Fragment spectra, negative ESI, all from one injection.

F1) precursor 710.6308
(664.6243,100) C42H82NO4- loss of CH2O2
Annotation?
Composition C43H84NO6-; not identified further. Eluted at 1359 s. Energy setting: 21.5.

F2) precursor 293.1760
(71.0122,7),(220.1465,10),(221.1543,62) C14H21O2- loss of C3H4O2,(236.1050,100) C13H16O4-•,(236.1290,4),(260.8776,6),(293.1761,44) precursor
What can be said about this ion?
Composition C17H25O4-; not identified further. Eluted at 1425 s. Energy setting: 21.5.

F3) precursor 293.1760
(71.0122,9),(220.1450,6),(221.1543,63) C14H21O2- loss of C3H4O2,(236.0827,6),(236.1051,100) C13H16O4-•,(260.8766,5),(293.1758,50) precursor
What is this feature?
Likely formula C17H26O4 ([M-H]-, ion C17H25O4-). Eluted at 1415 s. Energy setting: 21.5.
Chance of each structure for C17H26O4 [M-H]-: CC(C)(C)C1=CC(O)(CCC(=O)O)C=C(C(C)(C)C)C1=O: 0.37; CCOC(=O)C1=CC(O)(C(C)(C)C)C(=O)C(C(C)(C)C)=C1: 0.04; (3,5-ditert-butyl-4-hydroxyphenyl) 3-hydroxypropanoate, CC(C)(C)c1cc(OC(=O)CCO)cc(C(C)(C)C)c1O: 0.04; other: 0.55

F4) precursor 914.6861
(94.9657,5),(279.2329,71) C18H31O2-,(367.3574,22) C24H47O2-,(592.4337,5) C31H63NO7P-,(854.6645,100) C49H93NO8P- loss of C2H4O2
What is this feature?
Level 3: PC 18:2_24:0 | C50H96NO8P | [M+HCOO]-. Eluted at 1384 s. Energy setting: 21.5.

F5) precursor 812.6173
(279.2329,100) C18H31O2-,(353.3424,30) C23H45O2-,(550.3879,8) C28H57NO7P-,(812.6176,57) precursor
Annotation?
phosphatidylethanolamine; PE 18:2_23:0; C46H88NO8P; [M-H]-. Eluted at 1366 s. Energy setting: 21.5.

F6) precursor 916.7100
(71.0124,7),(89.0228,17),(101.0229,10),(113.0228,6),(119.0335,17),(161.0438,5),(179.0551,14) C6H11O6-,(466.4262,27) C29H56NO3-,(708.6544,7),(870.7037,100) C50H96NO10- loss of CH2O2,(871.7086,4)
Which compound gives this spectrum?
Composition C51H98NO12-; not identified further. Eluted at 1376 s. Energy setting: 21.5.

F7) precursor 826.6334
(279.2329,100) C18H31O2-,(367.3577,30) C24H47O2-,(564.4033,7) C29H59NO7P-,(826.6333,56) precursor
Annotation?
[M-H]- of PE 18:2_24:0, C47H90NO8P (rule-based lipid annotation). Eluted at 1416 s. Energy setting: 21.5.

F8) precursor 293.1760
(70.8876,13),(71.0123,5),(220.1464,6),(221.1542,69) C14H21O2- loss of C3H4O2,(236.1050,100) C13H16O4-•,(236.1294,4),(260.8778,15),(293.1762,39) precursor
What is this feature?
Likely formula C17H26O4 ([M-H]-, ion C17H25O4-). Eluted at 1437 s. Energy setting: 21.5.
Chance of each structure for C17H26O4 [M-H]-: CC(C)(C)C1=CC(O)(CCC(=O)O)C=C(C(C)(C)C)C1=O: 0.37; CCOC(=O)C1=CC(O)(C(C)(C)C)C(=O)C(C(C)(C)C)=C1: 0.04; (3,5-ditert-butyl-4-hydroxyphenyl) 3-hydroxypropanoate, CC(C)(C)c1cc(OC(=O)CCO)cc(C(C)(C)C)c1O: 0.04; other: 0.55

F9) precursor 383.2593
(163.1128,1) C11H15O-,(207.1385,2) C13H19O2-,(213.7483,1),(337.2172,1) C23H29O2- loss of C2H6O,(383.2592,100) precursor
Annotation?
Likely formula C25H36O3 ([M-H]-, ion C25H35O3-). Eluted at 1347 s. Energy setting: 21.5.

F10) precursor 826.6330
(62.0557,5),(115.9194,12),(117.0990,5),(158.9747,25),(279.2330,100) C18H31O2-,(287.3376,5),(293.2491,57) C19H33O2-,(353.3427,15) C23H45O2-,(367.3567,24),(554.6166,5),(826.6332,86) precursor
What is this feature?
[M-H]- of PE 42:2, C47H90NO8P. Eluted at 1401 s. Energy setting: 21.5.

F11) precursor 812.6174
(158.9741,10),(279.2328,100) C18H31O2-,(349.1403,4),(353.3414,25) C23H45O2-,(417.6648,4),(484.0745,4),(550.3888,5) C28H57NO7P-,(812.6168,59) precursor
What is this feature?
Likely formula C46H88NO8P ([M-H]-, ion C46H87NO8P-). Eluted at 1344 s. Energy setting: 21.5.

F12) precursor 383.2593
(90.9145,1),(163.1126,2) C11H15O-,(207.1383,2) C13H19O2-,(383.2592,100) precursor
What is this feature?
Composition C25H35O3-; not identified further. Eluted at 1402 s. Energy setting: 21.5.

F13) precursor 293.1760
(71.0124,8),(112.9842,5),(220.1464,13) C14H20O2-•,(221.1541,65) C14H21O2- loss of C3H4O2,(236.1051,100) C13H16O4-•,(260.8777,21),(293.1761,55) precursor
What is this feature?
Likely formula C17H26O4 ([M-H]-, ion C17H25O4-). Eluted at 1349 s. Energy setting: 21.5.
Chance of each structure for C17H26O4 [M-H]-: CC(C)(C)C1=CC(O)(CCC(=O)O)C=C(C(C)(C)C)C1=O: 0.37; CCOC(=O)C1=CC(O)(C(C)(C)C)C(=O)C(C(C)(C)C)=C1: 0.04; (3,5-ditert-butyl-4-hydroxyphenyl) 3-hydroxypropanoate, CC(C)(C)c1cc(OC(=O)CCO)cc(C(C)(C)C)c1O: 0.04; other: 0.55

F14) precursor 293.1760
(70.8865,6),(70.8907,9),(71.0123,5),(112.9843,4),(220.1458,8),(221.1540,69) C14H21O2- loss of C3H4O2,(236.1049,100) C13H16O4-•,(260.8775,18),(293.1759,43) precursor
What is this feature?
Likely formula C17H26O4 ([M-H]-, ion C17H25O4-). Eluted at 1404 s. Energy setting: 21.5.
Chance of each structure for C17H26O4 [M-H]-: CC(C)(C)C1=CC(O)(CCC(=O)O)C=C(C(C)(C)C)C1=O: 0.37; CCOC(=O)C1=CC(O)(C(C)(C)C)C(=O)C(C(C)(C)C)=C1: 0.04; (3,5-ditert-butyl-4-hydroxyphenyl) 3-hydroxypropanoate, CC(C)(C)c1cc(OC(=O)CCO)cc(C(C)(C)C)c1O: 0.04; other: 0.55

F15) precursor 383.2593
(58.0516,1),(163.1123,2) C11H15O-,(207.1380,1) C13H19O2-,(337.2158,1),(383.2591,100) precursor
Best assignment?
Likely formula C25H36O3 ([M-H]-, ion C25H35O3-). Eluted at 1369 s. Energy setting: 21.5.

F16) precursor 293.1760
(71.0123,8),(112.9840,6),(219.1270,6),(220.1459,7),(221.1341,5) C17H17- loss of H8O4,(221.1543,70) C14H21O2- loss of C3H4O2,(236.1051,100) C13H16O4-•,(236.1293,4),(260.8770,12),(293.1759,48) precursor
What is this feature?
Likely formula C17H26O4 ([M-H]-, ion C17H25O4-). Eluted at 1448 s. Energy setting: 21.5.
Chance of each structure for C17H26O4 [M-H]-: CC(C)(C)C1=CC(O)(CCC(=O)O)C=C(C(C)(C)C)C1=O: 0.37; CCOC(=O)C1=CC(O)(C(C)(C)C)C(=O)C(C(C)(C)C)=C1: 0.04; (3,5-ditert-butyl-4-hydroxyphenyl) 3-hydroxypropanoate, CC(C)(C)c1cc(OC(=O)CCO)cc(C(C)(C)C)c1O: 0.04; other: 0.55

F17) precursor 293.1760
(71.0121,8),(220.1466,6),(221.1542,59) C14H21O2- loss of C3H4O2,(236.1050,100) C13H16O4-•,(260.8765,11),(293.1762,47) precursor
What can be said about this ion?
Composition C17H25O4-; not identified further. Eluted at 1359 s. Energy setting: 21.5.

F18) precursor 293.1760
(71.0123,5),(112.9839,6),(220.1460,8),(221.1543,57) C14H21O2- loss of C3H4O2,(236.1051,100) C13H16O4-•,(260.8776,9),(293.1760,42) precursor
Which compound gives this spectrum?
Likely formula C17H26O4 ([M-H]-, ion C17H25O4-). Eluted at 1371 s. Energy setting: 21.5.
Chance of each structure for C17H26O4 [M-H]-: CC(C)(C)C1=CC(O)(CCC(=O)O)C=C(C(C)(C)C)C1=O: 0.37; CCOC(=O)C1=CC(O)(C(C)(C)C)C(=O)C(C(C)(C)C)=C1: 0.04; (3,5-ditert-butyl-4-hydroxyphenyl) 3-hydroxypropanoate, CC(C)(C)c1cc(OC(=O)CCO)cc(C(C)(C)C)c1O: 0.04; other: 0.55

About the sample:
Organism: Solanum lycopersicum
Mass spectrometer: Thermo Q Exactive Plus Orbitrap
Preparation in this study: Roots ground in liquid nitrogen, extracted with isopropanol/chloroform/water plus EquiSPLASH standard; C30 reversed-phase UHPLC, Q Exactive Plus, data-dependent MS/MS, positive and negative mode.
Treatment: hypoxia (48 h waterlogging)
Material: roots
Extract: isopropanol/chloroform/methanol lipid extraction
Strain: Moneymaker
Method: C30 reversed phase, negative mode
Data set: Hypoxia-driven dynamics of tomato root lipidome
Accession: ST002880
